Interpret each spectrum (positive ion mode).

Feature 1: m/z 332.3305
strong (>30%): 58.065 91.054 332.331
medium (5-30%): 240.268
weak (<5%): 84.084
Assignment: Benzyl-dimethyl-tetradecylammonium, CCCCCCCCCCCCCC[N+](C)(C)Cc1ccccc1 or a close isomer (C23H42N, [M]+). Class: Benzene and substituted derivatives. Retention time: 982 s. Collision energy 50.
Peak assignments: 332.331 C23H42N+ (precursor); 240.268 C16H34N+; 91.054 C7H7+; 58.065 C3H8N+
Possible structures for C23H42N [M]+ (probability): Benzyl-dimethyl-tetradecylammonium, CCCCCCCCCCCCCC[N+](C)(C)Cc1ccccc1 (0.96); not listed (0.04)

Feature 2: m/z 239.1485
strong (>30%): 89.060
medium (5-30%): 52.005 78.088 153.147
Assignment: Composition C10H23O6+; not identified further. Retention time: 982 s. Collision energy 50.
Peak assignments: 89.060 C4H9O2+
Possible structures for C10H22O6 [M+H]+ (probability): pentaethylene glycol, OCCOCCOCCOCCOCCO (0.36); not listed (0.64)

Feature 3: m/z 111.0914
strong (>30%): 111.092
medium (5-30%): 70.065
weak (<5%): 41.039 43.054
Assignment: Composition C6H11N2+; not identified further. Retention time: 983 s. Collision energy 50.
Peak assignments: 111.092 C6H11N2+ (precursor); 70.065 C4H8N+; 43.054 C3H7+; 41.039 C3H5+

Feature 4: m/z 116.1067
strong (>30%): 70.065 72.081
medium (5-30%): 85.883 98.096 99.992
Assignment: Composition C6H14NO+; not identified further. Retention time: 983 s. Collision energy 50.
Peak assignments: 98.096 C6H12N+; 72.081 C4H10N+; 70.065 C4H8N+

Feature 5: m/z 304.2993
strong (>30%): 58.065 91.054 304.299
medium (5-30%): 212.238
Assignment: Benzododecinium, CCCCCCCCCCCC[N+](C)(C)Cc1ccccc1 or a close isomer (C21H38N, [M]+). Class: Benzene and substituted derivatives. Retention time: 984 s. Collision energy 50.
Peak assignments: 304.299 C21H38N+ (precursor); 212.238 C14H30N+; 91.054 C7H7+; 58.065 C3H8N+
Possible structures for C21H38N [M]+ (probability): Benzododecinium, CCCCCCCCCCCC[N+](C)(C)Cc1ccccc1 (0.97); not listed (0.03)

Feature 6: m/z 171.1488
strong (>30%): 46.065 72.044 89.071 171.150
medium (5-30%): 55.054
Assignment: C9H18N2O, seen as [M+H]+; assigned to 3-Cyclohexyl-1,1-dimethylurea, CN(C)C(=O)NC1CCCCC1. Class: Organic carbonic acids and derivatives. Retention time: 984 s. Collision energy 50.
Peak assignments: 171.150 C9H19N2O+ (precursor); 89.071 C3H9N2O+; 72.044 C3H6NO+; 55.054 C4H7+; 46.065 C2H8N+
Possible structures for C9H18N2O [M+H]+ (probability): 3-Cyclohexyl-1,1-dimethylurea, CN(C)C(=O)NC1CCCCC1 (0.92); not listed (0.08)

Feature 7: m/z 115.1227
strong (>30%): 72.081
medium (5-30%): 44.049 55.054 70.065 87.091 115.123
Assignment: C6H15N2+; most likely C6H14N2 as [M+H]+. No structure assigned. Retention time: 984 s. Collision energy 50.
Peak assignments: 115.123 C6H15N2+ (precursor); 87.091 C4H11N2+; 72.081 C4H10N+; 70.065 C4H8N+; 55.054 C4H7+; 44.049 C2H6N+
Possible structures for C6H14N2 [M+H]+ (probability): 2,4,5-trimethylimidazolidine, CC1NC(C)C(C)N1 (0.05); 2-methyl-1,3-diazepane, CC1NCCCCN1 (0.04); N'-ethenylbutane-1,4-diamine, C=CNCCCCN (0.04); 2-(aziridin-1-yl)-2-methylpropan-1-amine, CC(C)(CN)N1CC1 (0.03); not listed (0.84)

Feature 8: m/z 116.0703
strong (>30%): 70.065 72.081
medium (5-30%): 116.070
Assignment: C5H9NO2, seen as [M+H]+; assigned to Proline, O=C(O)C1CCCN1. Class: Carboxylic acids and derivatives. Retention time: 984 s. Collision energy 50.
Peak assignments: 116.070 C5H10NO2+ (precursor); 72.081 C4H10N+; 70.065 C4H8N+ pyrrolinium (proline/pyrrolidine immonium)
Possible structures for C5H9NO2 [M+H]+ (probability): Proline, O=C(O)C1CCCN1 (0.96); not listed (0.04)

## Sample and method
Acquired on: Thermo Orbitrap Exploris 240
Run type: blank
Data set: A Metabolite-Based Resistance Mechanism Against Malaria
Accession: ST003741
